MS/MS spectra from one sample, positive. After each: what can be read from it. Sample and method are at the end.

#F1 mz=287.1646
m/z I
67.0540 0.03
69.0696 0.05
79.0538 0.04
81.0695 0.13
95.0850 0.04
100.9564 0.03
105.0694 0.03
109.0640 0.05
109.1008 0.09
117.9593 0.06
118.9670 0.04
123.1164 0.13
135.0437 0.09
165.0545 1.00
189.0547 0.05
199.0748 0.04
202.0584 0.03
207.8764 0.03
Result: Composition C18H23O3+; not identified further. Retention time: 9.7 min.
Fragment ions: 189.0547 C11H9O3+ | 165.0545 C9H9O3+ | 135.0437 C8H7O2+ | 123.1164 C9H15+ | 109.1008 C8H13+ | 109.0640 C7H9O+ | 81.0695 C6H9+ | 69.0696 C5H9+

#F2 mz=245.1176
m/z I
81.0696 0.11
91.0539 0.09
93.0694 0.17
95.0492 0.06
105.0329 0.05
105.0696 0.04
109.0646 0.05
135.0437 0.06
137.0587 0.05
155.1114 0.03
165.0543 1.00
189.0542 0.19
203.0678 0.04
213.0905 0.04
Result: Composition C15H17O3+; not identified further. Retention time: 9.8 min.
Fragment ions: 213.0905 C14H13O2+ | 189.0542 C11H9O3+ | 165.0543 C9H9O3+ | 137.0587 C8H9O2+ | 135.0437 C8H7O2+ | 109.0646 C7H9O+ | 105.0696 C8H9+ | 105.0329 C7H5O+ | 95.0492 C6H7O+ | 93.0694 C7H9+ | 91.0539 C7H7+ | 81.0696 C6H9+

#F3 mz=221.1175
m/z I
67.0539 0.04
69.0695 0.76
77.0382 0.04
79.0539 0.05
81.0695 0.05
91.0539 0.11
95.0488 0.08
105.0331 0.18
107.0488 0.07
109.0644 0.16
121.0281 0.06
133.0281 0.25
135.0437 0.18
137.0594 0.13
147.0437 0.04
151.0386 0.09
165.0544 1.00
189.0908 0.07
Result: C13H17O3+; most likely C13H16O3 as [M+H]+. No structure assigned. Class: Benzene and substituted derivatives. Retention time: 9.8 min.
Possible structures for C13H16O3 [M+H]+ (probability): 48% COC(=O)c1ccc(O)c(CC=C(C)C)c1 | 52% something else
Fragment ions: 189.0908 C12H13O2+ | 165.0544 C9H9O3+ | 151.0386 C8H7O3+ | 137.0594 C8H9O2+ | 135.0437 C8H7O2+ | 133.0281 C8H5O2+ | 121.0281 C7H5O2+ | 109.0644 C7H9O+ | 107.0488 C7H7O+ | 105.0331 C7H5O+ | 95.0488 C6H7O+ | 91.0539 C7H7+ | 81.0695 C6H9+ | 79.0539 C6H7+ | 69.0695 C5H9+

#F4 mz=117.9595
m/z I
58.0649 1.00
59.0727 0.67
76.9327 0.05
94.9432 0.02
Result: No annotation. Retention time: 9.8 min.

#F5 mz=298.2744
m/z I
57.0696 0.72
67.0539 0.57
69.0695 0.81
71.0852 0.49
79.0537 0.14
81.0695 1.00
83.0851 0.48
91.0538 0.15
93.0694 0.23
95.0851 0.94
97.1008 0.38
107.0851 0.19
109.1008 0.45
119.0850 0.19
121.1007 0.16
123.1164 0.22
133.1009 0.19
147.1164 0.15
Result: Composition C18H36NO2+; not identified further. Retention time: 9.9 min.
Fragment ions: 147.1164 C11H15+ | 133.1009 C10H13+ | 123.1164 C9H15+ | 121.1007 C9H13+ | 119.0850 C9H11+ | 109.1008 C8H13+ | 107.0851 C8H11+ | 97.1008 C7H13+ | 95.0851 C7H11+ | 93.0694 C7H9+ | 91.0538 C7H7+ | 83.0851 C6H11+ | 81.0695 C6H9+ | 79.0537 C6H7+ | 71.0852 C5H11+ | 69.0695 C5H9+ | 67.0539 C5H7+ | 57.0696 C4H9+

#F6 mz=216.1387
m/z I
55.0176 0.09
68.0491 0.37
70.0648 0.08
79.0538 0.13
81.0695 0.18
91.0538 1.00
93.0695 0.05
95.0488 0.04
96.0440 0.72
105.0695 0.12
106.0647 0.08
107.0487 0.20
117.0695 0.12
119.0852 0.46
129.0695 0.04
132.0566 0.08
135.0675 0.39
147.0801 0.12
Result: C14H18NO+; most likely C14H17NO as [M+H]+. No structure assigned. Retention time: 9.9 min.
Possible structures for C14H17NO [M+H]+ (probability): 14% CC=CC=CC=CC=CC(=O)N1C=CCC1 (in silico) | 86% something else
Fragment ions: 147.0801 C10H11O+ | 135.0675 C8H9NO+• | 129.0695 C10H9+ | 119.0852 C9H11+ | 117.0695 C9H9+ | 107.0487 C7H7O+ | 106.0647 C7H8N+ | 105.0695 C8H9+ | 96.0440 C5H6NO+ | 95.0488 C6H7O+ | 93.0695 C7H9+ | 91.0538 C7H7+ | 81.0695 C6H9+ | 79.0538 C6H7+ | 70.0648 C4H8N+ | 68.0491 C4H6N+ | 55.0176 C3H3O+

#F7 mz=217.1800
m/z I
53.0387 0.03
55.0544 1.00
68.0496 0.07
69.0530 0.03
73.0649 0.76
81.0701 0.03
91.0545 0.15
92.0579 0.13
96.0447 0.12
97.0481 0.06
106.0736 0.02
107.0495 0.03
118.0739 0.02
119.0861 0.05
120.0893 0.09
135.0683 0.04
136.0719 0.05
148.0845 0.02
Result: Composition C12H25O3+; not identified further. Retention time: 9.9 min.
Possible structures for C12H24O3 [M+H]+ (probability): 10% 2,4,6-tri(propan-2-yl)-1,3,5-trioxane, CC(C)C1OC(C(C)C)OC(C(C)C)O1 | 90% something else
Fragment ions: 119.0861 C9H11+ | 91.0545 C7H7+ | 73.0649 C4H9O+ | 55.0544 C4H7+

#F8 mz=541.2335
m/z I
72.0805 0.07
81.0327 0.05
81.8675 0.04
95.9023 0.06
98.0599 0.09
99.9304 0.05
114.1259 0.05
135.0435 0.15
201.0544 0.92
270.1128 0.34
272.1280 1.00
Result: Composition C32H33N2O6+; not identified further. Class: Benzodioxoles. Retention time: 9.9 min.
Fragment ions: 272.1280 C16H18NO3+ | 201.0544 C12H9O3+ | 135.0435 C8H7O2+ | 98.0599 C5H8NO+ | 81.0327 C5H5O+ | 72.0805 C4H10N+

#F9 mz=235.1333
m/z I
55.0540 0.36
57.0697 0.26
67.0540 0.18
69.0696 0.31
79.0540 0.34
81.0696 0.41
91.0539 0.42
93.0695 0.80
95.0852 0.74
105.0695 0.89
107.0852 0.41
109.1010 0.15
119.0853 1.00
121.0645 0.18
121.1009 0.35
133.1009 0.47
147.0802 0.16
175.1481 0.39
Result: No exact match. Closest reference: Eremofortin B, C=C(C)C1CC2(C)C(=CC1=O)C1OC1C(O)C2C ([M+H]+ 249.1485), shifted by -14.0157 (-CH2). So [M+H]+ of C14H18O3. The scaffold is a hypothesis. Retention time: 10.1 min.
Fragment ions: 147.0802 C10H11O+ | 133.1009 C10H13+ | 121.1009 C9H13+ | 121.0645 C8H9O+ | 119.0853 C9H11+ | 109.1010 C8H13+ | 107.0852 C8H11+ | 105.0695 C8H9+ | 95.0852 C7H11+ | 93.0695 C7H9+ | 91.0539 C7H7+ | 81.0696 C6H9+ | 79.0540 C6H7+ | 69.0696 C5H9+ | 67.0540 C5H7+ | 55.0540 C4H7+

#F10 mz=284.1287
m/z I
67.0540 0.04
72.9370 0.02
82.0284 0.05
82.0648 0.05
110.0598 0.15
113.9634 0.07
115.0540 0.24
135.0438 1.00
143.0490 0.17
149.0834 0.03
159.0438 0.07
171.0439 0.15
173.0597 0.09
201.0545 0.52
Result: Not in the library, but it fragments like Piperine (O=C(C=CC=Cc1ccc2c(c1)OCO2)N1CCCCC1) offset by -2.0157 = -H2. Likely C17H17NO3, observed as [M+H]+. Probably two fewer hydrogens (one more ring or double bond); the site is not known. Retention time: 10.1 min.
Fragment ions: 201.0545 C12H9O3+ | 173.0597 C11H9O2+ | 171.0439 C11H7O2+ | 159.0438 C10H7O2+ | 143.0490 C10H7O+ | 135.0438 C8H7O2+ | 115.0540 C9H7+ | 110.0598 C6H8NO+ | 82.0648 C5H8N+ | 67.0540 C5H7+

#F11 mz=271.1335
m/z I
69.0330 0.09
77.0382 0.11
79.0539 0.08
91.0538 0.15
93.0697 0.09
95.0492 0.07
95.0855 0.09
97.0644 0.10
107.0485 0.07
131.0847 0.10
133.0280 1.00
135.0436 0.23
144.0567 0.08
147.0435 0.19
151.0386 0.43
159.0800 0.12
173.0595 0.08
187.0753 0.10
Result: Ion formula probably C17H19O3+. Retention time: 10.1 min.
Fragment ions: 187.0753 C12H11O2+ | 173.0595 C11H9O2+ | 159.0800 C11H11O+ | 151.0386 C8H7O3+ | 147.0435 C9H7O2+ | 135.0436 C8H7O2+ | 133.0280 C8H5O2+ | 131.0847 C10H11+ | 107.0485 C7H7O+ | 97.0644 C6H9O+ | 95.0855 C7H11+ | 95.0492 C6H7O+ | 93.0697 C7H9+ | 91.0538 C7H7+ | 79.0539 C6H7+ | 77.0382 C6H5+ | 69.0330 C4H5O+

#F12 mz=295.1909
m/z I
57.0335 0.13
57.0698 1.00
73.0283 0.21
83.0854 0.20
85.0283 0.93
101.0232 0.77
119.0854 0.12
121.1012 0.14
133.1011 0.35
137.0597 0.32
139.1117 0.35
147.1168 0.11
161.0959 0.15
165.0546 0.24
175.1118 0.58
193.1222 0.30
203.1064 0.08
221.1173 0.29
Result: Composition C17H27O4+; not identified further. Retention time: 10.1 min.
Fragment ions: 221.1173 C13H17O3+ | 193.1222 C12H17O2+ | 175.1118 C12H15O+ | 165.0546 C9H9O3+ | 161.0959 C11H13O+ | 147.1168 C11H15+ | 139.1117 C9H15O+ | 137.0597 C8H9O2+ | 133.1011 C10H13+ | 121.1012 C9H13+ | 119.0854 C9H11+ | 101.0232 C4H5O3+ | 85.0283 C4H5O2+ | 83.0854 C6H11+ | 73.0283 C3H5O2+ | 57.0698 C4H9+ | 57.0335 C3H5O+

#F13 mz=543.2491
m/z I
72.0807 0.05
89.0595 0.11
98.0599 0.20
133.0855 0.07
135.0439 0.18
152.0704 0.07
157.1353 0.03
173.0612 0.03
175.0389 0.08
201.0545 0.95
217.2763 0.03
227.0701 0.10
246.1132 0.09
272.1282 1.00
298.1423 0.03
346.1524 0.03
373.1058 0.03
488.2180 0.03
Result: Composition C32H35N2O6+; not identified further. Class: Benzodioxoles. Retention time: 10.2 min.
Fragment ions: 272.1282 C16H18NO3+ | 227.0701 C14H11O3+ | 201.0545 C12H9O3+ | 175.0389 C10H7O3+ | 152.0704 C8H10NO2+ | 135.0439 C8H7O2+ | 98.0599 C5H8NO+ | 72.0807 C4H10N+

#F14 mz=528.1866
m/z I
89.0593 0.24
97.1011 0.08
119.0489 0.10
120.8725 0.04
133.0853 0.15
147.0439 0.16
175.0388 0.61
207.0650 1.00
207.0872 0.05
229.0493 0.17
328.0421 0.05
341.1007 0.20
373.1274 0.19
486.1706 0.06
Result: Composition C27H30NO10+; not identified further. Retention time: 10.2 min.
Fragment ions: 373.1274 C20H21O7+ | 341.1007 C19H17O6+ | 229.0493 C13H9O4+ | 207.0650 C11H11O4+ | 175.0388 C10H7O3+ | 147.0439 C9H7O2+ | 133.0853 C6H13O3+ | 119.0489 C8H7O+ | 97.1011 C7H13+ | 89.0593 C4H9O2+

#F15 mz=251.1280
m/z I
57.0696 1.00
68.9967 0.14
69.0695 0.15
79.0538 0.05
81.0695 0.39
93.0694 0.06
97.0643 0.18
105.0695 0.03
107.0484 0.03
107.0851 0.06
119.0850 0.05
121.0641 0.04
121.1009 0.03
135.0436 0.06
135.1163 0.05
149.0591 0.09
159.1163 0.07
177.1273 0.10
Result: C14H19O4+; most likely C14H18O4 as [M+H]+. No structure assigned. Retention time: 10.3 min.
Possible structures for C14H18O4 [M+H]+ (probability): 10% 3,6-ditert-butylfuro[3,2-b]furan-2,5-dione, CC(C)(C)C1=C2OC(=O)C(C(C)(C)C)=C2OC1=O | 7% 1,4-ditert-butylfuro[3,4-c]furan-3,6-dione, CC(C)(C)C1=C2C(=O)OC(C(C)(C)C)=C2C(=O)O1 | 6% C=CC1(C)COC(=O)C12OC(C(C)CC)=CC2=O | 77% something else
Fragment ions: 177.1273 C12H17O+ | 159.1163 C12H15+ | 149.0591 C9H9O2+ | 135.1163 C10H15+ | 135.0436 C8H7O2+ | 119.0850 C9H11+ | 107.0851 C8H11+ | 97.0643 C6H9O+ | 93.0694 C7H9+ | 81.0695 C6H9+ | 79.0538 C6H7+ | 69.0695 C5H9+ | 68.9967 C3HO2+ | 57.0696 C4H9+

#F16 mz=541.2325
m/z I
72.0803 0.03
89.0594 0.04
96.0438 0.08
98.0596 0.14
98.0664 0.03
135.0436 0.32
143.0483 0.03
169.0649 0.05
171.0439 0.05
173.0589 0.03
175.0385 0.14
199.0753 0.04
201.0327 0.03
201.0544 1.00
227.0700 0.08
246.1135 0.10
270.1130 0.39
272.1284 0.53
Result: Composition C32H33N2O6+; not identified further. Class: Benzodioxoles. Retention time: 10.3 min.
Fragment ions: 272.1284 C16H18NO3+ | 270.1130 C19H14N2+• | 227.0700 C14H11O3+ | 201.0544 C12H9O3+ | 175.0385 C10H7O3+ | 171.0439 C11H7O2+ | 169.0649 C12H9O+ | 135.0436 C8H7O2+ | 98.0596 C5H8NO+ | 96.0438 C5H6NO+

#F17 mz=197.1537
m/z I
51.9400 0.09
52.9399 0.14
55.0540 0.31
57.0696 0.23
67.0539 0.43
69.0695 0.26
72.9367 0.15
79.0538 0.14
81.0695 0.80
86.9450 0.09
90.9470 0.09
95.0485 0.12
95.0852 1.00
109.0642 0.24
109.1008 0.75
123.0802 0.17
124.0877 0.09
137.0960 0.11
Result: Composition C12H21O2+; not identified further. Retention time: 10.4 min.
Fragment ions: 137.0960 C9H13O+ | 123.0802 C8H11O+ | 109.1008 C8H13+ | 109.0642 C7H9O+ | 95.0852 C7H11+ | 95.0485 C6H7O+ | 81.0695 C6H9+ | 79.0538 C6H7+ | 69.0695 C5H9+ | 67.0539 C5H7+ | 57.0696 C4H9+ | 55.0540 C4H7+

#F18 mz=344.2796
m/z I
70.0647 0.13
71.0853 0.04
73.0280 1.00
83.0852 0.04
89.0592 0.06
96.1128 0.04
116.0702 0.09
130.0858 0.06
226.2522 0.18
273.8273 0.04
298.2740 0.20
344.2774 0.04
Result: Ion formula probably C19H38NO4+. Retention time: 10.5 min.
Fragment ions: 344.2774 precursor | 298.2740 C18H36NO2+ | 226.2522 C15H32N+ | 130.0858 C6H12NO2+ | 116.0702 C5H10NO2+ | 83.0852 C6H11+ | 73.0280 C3H5O2+ | 71.0853 C5H11+ | 70.0647 C4H8N+

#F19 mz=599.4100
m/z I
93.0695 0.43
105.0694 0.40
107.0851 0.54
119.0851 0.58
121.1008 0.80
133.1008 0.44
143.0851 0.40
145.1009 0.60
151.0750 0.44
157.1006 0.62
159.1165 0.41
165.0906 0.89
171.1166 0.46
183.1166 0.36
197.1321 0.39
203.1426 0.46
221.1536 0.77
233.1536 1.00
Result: Composition C40H55O4+; not identified further. Class: Prenol lipids. Retention time: 10.5 min.
Fragment ions: 233.1536 C15H21O2+ | 221.1536 C14H21O2+ | 203.1426 C14H19O+ | 197.1321 C15H17+ | 183.1166 C14H15+ | 171.1166 C13H15+ | 165.0906 C10H13O2+ | 159.1165 C12H15+ | 157.1006 C12H13+ | 151.0750 C9H11O2+ | 145.1009 C11H13+ | 143.0851 C11H11+ | 133.1008 C10H13+ | 121.1008 C9H13+ | 119.0851 C9H11+ | 107.0851 C8H11+ | 105.0694 C8H9+ | 93.0695 C7H9+

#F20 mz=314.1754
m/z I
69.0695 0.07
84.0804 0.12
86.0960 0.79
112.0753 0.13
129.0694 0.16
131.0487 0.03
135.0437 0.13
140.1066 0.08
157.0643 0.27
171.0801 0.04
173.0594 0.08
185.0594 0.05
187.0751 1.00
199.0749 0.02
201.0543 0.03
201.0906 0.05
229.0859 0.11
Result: Composition C19H24NO3+; not identified further. Class: Benzodioxoles. Retention time: 10.5 min.
Fragment ions: 229.0859 C14H13O3+ | 201.0906 C13H13O2+ | 187.0751 C12H11O2+ | 185.0594 C12H9O2+ | 173.0594 C11H9O2+ | 171.0801 C12H11O+ | 157.0643 C11H9O+ | 140.1066 C8H14NO+ | 135.0437 C8H7O2+ | 129.0694 C10H9+ | 112.0753 C6H10NO+ | 86.0960 C5H12N+ | 84.0804 C5H10N+ | 69.0695 C5H9+

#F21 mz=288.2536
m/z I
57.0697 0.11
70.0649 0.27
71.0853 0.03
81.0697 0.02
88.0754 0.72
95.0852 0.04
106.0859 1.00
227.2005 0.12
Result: [M+H]+ of Lauryl diethanolamide (C16H33NO3); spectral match. CCCCCCCCCCCC(=O)N(CCO)CCO Chain, branch and double-bond positions are not determined. (Lipids and lipid-like molecules > Fatty Acyls). Retention time: 10.6 min.
Fragment ions: 227.2005 C14H27O2+ | 106.0859 C4H12NO2+ | 95.0852 C7H11+ | 88.0754 C4H10NO+ | 81.0697 C6H9+ | 71.0853 C5H11+ | 70.0649 C4H8N+ | 57.0697 C4H9+

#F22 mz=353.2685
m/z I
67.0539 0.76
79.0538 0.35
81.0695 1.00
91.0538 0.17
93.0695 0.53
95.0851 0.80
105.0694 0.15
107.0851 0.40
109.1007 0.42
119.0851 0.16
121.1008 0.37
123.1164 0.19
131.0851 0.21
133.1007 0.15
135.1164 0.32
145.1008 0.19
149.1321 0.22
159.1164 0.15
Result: Lipid MG 18:3 (C21H36O4, [M+H]+); chains and positions are not fixed. Retention time: 10.6 min.
Fragment ions: 159.1164 C12H15+ | 149.1321 C11H17+ | 145.1008 C11H13+ | 135.1164 C10H15+ | 133.1007 C10H13+ | 131.0851 C10H11+ | 123.1164 C9H15+ | 121.1008 C9H13+ | 119.0851 C9H11+ | 109.1007 C8H13+ | 107.0851 C8H11+ | 105.0694 C8H9+ | 95.0851 C7H11+ | 93.0695 C7H9+ | 91.0538 C7H7+ | 81.0695 C6H9+ | 79.0538 C6H7+ | 67.0539 C5H7+

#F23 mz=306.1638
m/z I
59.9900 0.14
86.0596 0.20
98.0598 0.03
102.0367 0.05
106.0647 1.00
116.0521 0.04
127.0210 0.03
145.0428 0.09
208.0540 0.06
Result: [M+H]+ of C16H23N3OS: buprofezin, CC(C)N1C(=O)N(c2ccccc2)CSC1=NC(C)(C)C. Class: Azolidines. Retention time: 10.6 min.
Possible structures for C16H23N3OS [M+H]+ (probability): 97% buprofezin, CC(C)N1C(=O)N(c2ccccc2)CSC1=NC(C)(C)C | 3% something else
Fragment ions: 208.0540 C9H10N3OS+ | 145.0428 C5H9N2OS+ | 116.0521 C5H10NS+ | 106.0647 C7H8N+ | 102.0367 C4H8NS+ | 86.0596 C4H8NO+ | 59.9900 CH2NS+

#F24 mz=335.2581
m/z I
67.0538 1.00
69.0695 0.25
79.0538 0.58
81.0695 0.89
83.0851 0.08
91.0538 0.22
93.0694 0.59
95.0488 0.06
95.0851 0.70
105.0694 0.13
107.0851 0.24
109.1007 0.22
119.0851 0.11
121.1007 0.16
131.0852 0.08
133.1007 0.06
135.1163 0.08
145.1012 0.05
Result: Composition C21H35O3+; not identified further. Retention time: 10.7 min.
Fragment ions: 145.1012 C11H13+ | 135.1163 C10H15+ | 133.1007 C10H13+ | 131.0852 C10H11+ | 121.1007 C9H13+ | 119.0851 C9H11+ | 109.1007 C8H13+ | 107.0851 C8H11+ | 105.0694 C8H9+ | 95.0851 C7H11+ | 95.0488 C6H7O+ | 93.0694 C7H9+ | 91.0538 C7H7+ | 83.0851 C6H11+ | 81.0695 C6H9+ | 79.0538 C6H7+ | 69.0695 C5H9+ | 67.0538 C5H7+

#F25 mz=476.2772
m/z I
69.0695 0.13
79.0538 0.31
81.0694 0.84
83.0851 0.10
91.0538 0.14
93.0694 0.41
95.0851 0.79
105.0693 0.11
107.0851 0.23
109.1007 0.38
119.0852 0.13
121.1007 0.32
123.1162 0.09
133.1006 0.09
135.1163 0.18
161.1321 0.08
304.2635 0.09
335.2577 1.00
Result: Lipid: LPE 18:3 (C23H42NO7P, [M+H]+). Double-bond position and branching are not determined. Retention time: 10.7 min.
Fragment ions: 335.2577 C21H35O3+ | 304.2635 C20H34NO+ | 161.1321 C12H17+ | 135.1163 C10H15+ | 133.1006 C10H13+ | 123.1162 C9H15+ | 121.1007 C9H13+ | 119.0852 C9H11+ | 109.1007 C8H13+ | 107.0851 C8H11+ | 105.0693 C8H9+ | 95.0851 C7H11+ | 93.0694 C7H9+ | 91.0538 C7H7+ | 83.0851 C6H11+ | 81.0694 C6H9+ | 79.0538 C6H7+ | 69.0695 C5H9+

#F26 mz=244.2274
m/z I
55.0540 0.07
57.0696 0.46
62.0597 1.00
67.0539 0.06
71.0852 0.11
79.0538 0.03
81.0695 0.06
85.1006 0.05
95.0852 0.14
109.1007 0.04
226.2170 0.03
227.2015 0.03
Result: [M+H]+ of N-lauroylethanolamine (C14H29NO2); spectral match. CCCCCCCCCCCC(=O)NCCO The spectrum does not place double bonds or branches. (Organonitrogen compounds). Retention time: 10.8 min.
Fragment ions: 109.1007 C8H13+ | 95.0852 C7H11+ | 81.0695 C6H9+ | 71.0852 C5H11+ | 67.0539 C5H7+ | 62.0597 C2H8NO+ | 57.0696 C4H9+ | 55.0540 C4H7+

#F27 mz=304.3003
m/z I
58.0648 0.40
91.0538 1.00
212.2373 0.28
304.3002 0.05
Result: Composition C21H38N+; not identified further. Class: Benzene and substituted derivatives. Retention time: 10.9 min.
Fragment ions: 304.3002 precursor | 212.2373 C14H30N+ | 91.0538 C7H7+ | 58.0648 C3H8N+

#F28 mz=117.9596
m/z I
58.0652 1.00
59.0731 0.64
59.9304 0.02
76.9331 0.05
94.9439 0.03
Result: Not annotated. Retention time: 11.0 min.

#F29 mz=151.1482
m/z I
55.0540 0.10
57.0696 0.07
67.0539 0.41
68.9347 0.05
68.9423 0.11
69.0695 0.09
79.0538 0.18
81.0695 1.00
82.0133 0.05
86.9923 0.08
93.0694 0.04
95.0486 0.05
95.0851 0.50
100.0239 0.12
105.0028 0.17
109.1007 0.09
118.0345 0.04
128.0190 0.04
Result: Composition C11H19+; not identified further. Retention time: 11.1 min.
Fragment ions: 109.1007 C8H13+ | 95.0851 C7H11+ | 93.0694 C7H9+ | 81.0695 C6H9+ | 79.0538 C6H7+ | 69.0695 C5H9+ | 67.0539 C5H7+ | 57.0696 C4H9+ | 55.0540 C4H7+

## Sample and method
Species: Piper arboreum
This injection: method: Orbitrap ID-X, LC-MS/MS
Project: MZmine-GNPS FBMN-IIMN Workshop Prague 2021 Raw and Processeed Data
